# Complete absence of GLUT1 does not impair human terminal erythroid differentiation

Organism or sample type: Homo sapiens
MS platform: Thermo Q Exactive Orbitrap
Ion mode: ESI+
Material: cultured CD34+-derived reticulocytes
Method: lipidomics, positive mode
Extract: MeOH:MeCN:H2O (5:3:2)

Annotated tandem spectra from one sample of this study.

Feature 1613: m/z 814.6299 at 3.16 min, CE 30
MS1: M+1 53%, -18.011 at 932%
184.0731 : 100 (C5H15NO4P+), 185.0769 : 12, 86.0969 : 9 (C5H12N+), 186.0775 : 6
What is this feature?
phosphatidylcholine; PC 38:2; C46H88NO8P; [M+H]+.

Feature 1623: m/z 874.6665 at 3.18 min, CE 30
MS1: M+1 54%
184.0732 : 100 (C5H15NO4P+), 92.1058 : 11, 92.0999 : 10, 86.0971 : 10 (C5H12N+), 599.5142 : 6, 593.3383 : 6, 186.1905 : 5, 458.4781 : 5, 659.7195 : 5, 89.0849 : 5, 704.7543 : 5, 227.2899 : 5, 463.8491 : 4, 354.8536 : 4
Which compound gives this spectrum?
[M+H]+ of PC O-44:7, C52H92NO7P (rule-based lipid annotation). Only the total of carbons and double bonds is known.

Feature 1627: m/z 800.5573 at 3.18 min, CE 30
184.0732 : 100, 86.0971 : 9 (C5H12N+), 185.0764 : 8, 92.1017 : 6, 120.9656 : 6, 181.9393 : 5, 287.9021 : 5, 63.0446 : 4 (C2H7O2+)
Identity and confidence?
The ion is C45H80NNaO7P+. Class: Glycerophospholipids. Another ion of the same compound would help confirm this. (p = 0.98)

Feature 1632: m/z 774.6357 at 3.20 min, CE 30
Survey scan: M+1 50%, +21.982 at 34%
184.0732 : 100 (C5H15NO4P+), 86.0971 : 7 (C5H12N+)
Annotation?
Lipid: PC O-36:1 (C44H88NO7P, [M+H]+). Sum composition; the individual chains are not resolved.

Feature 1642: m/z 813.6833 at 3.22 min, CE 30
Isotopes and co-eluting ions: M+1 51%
184.0732 : 100 (C5H15NO4P+), 86.0970 : 9 (C5H12N+), 124.9999 : 4 (C2H6O4P+)
Annotation?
[M+H]+ of SM 42:2;O2, C47H93N2O6P. (p = 0.99)

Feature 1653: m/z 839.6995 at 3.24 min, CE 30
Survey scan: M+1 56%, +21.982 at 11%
184.0732 : 100 (C5H15NO4P+), 92.1015 : 9, 86.0969 : 8 (C5H12N+), 124.9999 : 6 (C2H6O4P+)
Identity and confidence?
SM 44:3;O2, C49H95N2O6P, [M+H]+; sphingomyelin by its class-specific fragments. Only the total of carbons and double bonds is known.

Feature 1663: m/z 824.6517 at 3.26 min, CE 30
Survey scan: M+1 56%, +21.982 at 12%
184.0732 : 100 (C5H15NO4P+), 92.1011 : 15, 634.8557 : 12, 408.7733 : 11, 706.9830 : 11, 136.8397 : 11, 312.9325 : 11, 570.8431 : 11, 185.9722 : 10, 191.1780 : 9, 282.2331 : 9, 92.1060 : 9
Annotation?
Level 3: PC O-40:4 | C48H90NO7P | [M+H]+.

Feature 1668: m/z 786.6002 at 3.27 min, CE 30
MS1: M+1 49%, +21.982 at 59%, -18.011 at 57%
184.0733 : 100 (C5H15NO4P+), 468.4505 : 8, 92.1021 : 8, 86.0971 : 8 (C5H12N+), 146.9596 : 7, 129.8965 : 6, 61.9791 : 5, 58.0588 : 5
Best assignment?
Fragments are those of a phosphatidylcholine. Mass fits PC 36:2, C44H84NO8P, as [M+H]+.

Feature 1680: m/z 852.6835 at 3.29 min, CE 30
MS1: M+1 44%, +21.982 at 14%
184.0730 : 100 (C5H15NO4P+), 423.4130 : 15, 344.4210 : 14, 582.1352 : 13, 319.3980 : 13, 326.0569 : 13, 172.0492 : 13, 261.0600 : 13, 152.9763 : 12
Annotation?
Lipid: PC O-42:4 (C50H94NO7P, [M+H]+). Sum composition; the individual chains are not resolved.

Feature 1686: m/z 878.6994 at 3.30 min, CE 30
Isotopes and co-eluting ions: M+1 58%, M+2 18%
184.0732 : 100 (C5H15NO4P+), 86.0970 : 7 (C5H12N+)
What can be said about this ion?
ether phosphatidylcholine; PC O-44:5; C52H96NO7P; [M+H]+. Sum composition; the individual chains are not resolved.

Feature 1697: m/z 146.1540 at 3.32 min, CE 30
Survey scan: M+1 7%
146.1538 : 100 (C8H20NO+ precursor), 86.0970 : 48 (C5H12N+ (loss of C3H8O)), 104.1074 : 47 (C5H14NO+ (loss of C3H6)), 100.1124 : 25 (C6H14N+ (loss of C2H6O)), 58.0660 : 20 (C3H8N+ (loss of C5H12O)), 72.0815 : 12 (C4H10N+ (loss of C4H10O)), 92.1050 : 6, 128.1068 : 4, 62.0607 : 3 (C2H8NO+ (loss of C6H12)), 128.1436 : 2 (C8H18N+ (loss of H2O)), 90.0920 : 2 (C4H12NO+ (loss of C4H8))
Annotation?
Ion C8H20NO+, likely [M+H]+ of C8H19NO; structure open. Class: Organonitrogen compounds. (p = 0.90).
Ranked candidates for C8H19NO [M+H]+: 31% N-ethyl-N-propylpropan-1-amine oxide, CCC[N+]([O-])(CC)CCC; 6% CCCC[N+](C)([O-])CCC (in silico); 63% other

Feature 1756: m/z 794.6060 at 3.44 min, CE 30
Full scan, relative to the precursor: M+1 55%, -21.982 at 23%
184.0733 : 100 (C5H15NO4P+), 92.1021 : 14, 86.0972 : 11 (C5H12N+), 132.1387 : 10 (C7H18NO+), 395.2126 : 9, 332.6904 : 8, 786.0977 : 8, 257.1572 : 8, 176.8637 : 7, 138.1273 : 7 (C9H16N+), 128.0785 : 7, 76.8740 : 6, 237.2282 : 6
Annotation?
[M+H]+ of PC O-38:5, C46H84NO7P (rule-based lipid annotation). Only the total of carbons and double bonds is known.

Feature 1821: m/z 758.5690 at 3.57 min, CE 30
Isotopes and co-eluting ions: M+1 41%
184.0732 : 100 (C5H15NO4P+), 86.0970 : 10 (C5H12N+), 622.0026 : 4
Identity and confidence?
phosphatidylcholine; PC 34:2; C42H80NO8P; [M+H]+. Only the total of carbons and double bonds is known.

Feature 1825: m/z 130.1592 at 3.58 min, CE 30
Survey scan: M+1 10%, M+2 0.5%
130.1590 : 100 (C8H20N+ precursor), 88.1126 : 45 (C5H14N+ (loss of C3H6)), 74.0971 : 3 (C4H12N+ (loss of C4H8))
Identity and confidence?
The ion is C8H20N+. Class: Organonitrogen compounds. (p = 1.00)

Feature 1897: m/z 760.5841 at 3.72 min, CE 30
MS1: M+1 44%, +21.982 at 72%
184.0732 : 100 (C5H15NO4P+), 86.0970 : 7 (C5H12N+)
Best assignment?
[M+H]+ of PC 34:1, C42H82NO8P (rule-based lipid annotation). Only the total of carbons and double bonds is known.

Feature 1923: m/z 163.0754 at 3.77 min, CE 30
105.0338 : 100 (C7H5O+ (loss of C3H6O)), 163.0750 : 35 (C10H11O2+ precursor), 107.0858 : 9 (C8H11+ (loss of C2O2)), 92.1035 : 9, 145.1011 : 8, 52.9484 : 6, 79.0549 : 6 (C6H7+ (loss of C4H4O2)), 135.0806 : 5 (C9H11O+ (loss of CO)), 61.0291 : 5 (C2H5O2+ (loss of C8H6))
What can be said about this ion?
The ion is C10H11O2+. (p = 1.00).
Ranked candidates for C10H10O2 [M+H]+: 38% Allyl benzoate, C=CCOC(=O)c1ccccc1; 10% Benzoylacetone, CC(=O)CC(=O)c1ccccc1; 6% cyclopropyl benzoate, O=C(OC1CC1)c1ccccc1; 46% other

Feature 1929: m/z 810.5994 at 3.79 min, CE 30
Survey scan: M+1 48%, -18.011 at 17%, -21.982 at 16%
184.0732 : 100 (C5H15NO4P+), 92.1021 : 19, 632.3902 : 11, 193.9750 : 10, 700.6559 : 10, 201.9029 : 9, 641.7216 : 9, 329.3031 : 9, 142.0085 : 8
What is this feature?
Level 3: PC 38:4 | C46H84NO8P | [M+H]+. Sum composition; the individual chains are not resolved.

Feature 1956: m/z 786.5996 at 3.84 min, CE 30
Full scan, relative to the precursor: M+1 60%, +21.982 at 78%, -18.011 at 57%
184.0732 : 100 (C5H15NO4P+), 92.1028 : 29, 189.7709 : 16, 446.7060 : 15, 500.6660 : 14
What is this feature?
Fragments are those of a phosphatidylcholine. Mass fits PC 36:2, C44H84NO8P, as [M+H]+. Only the total of carbons and double bonds is known.
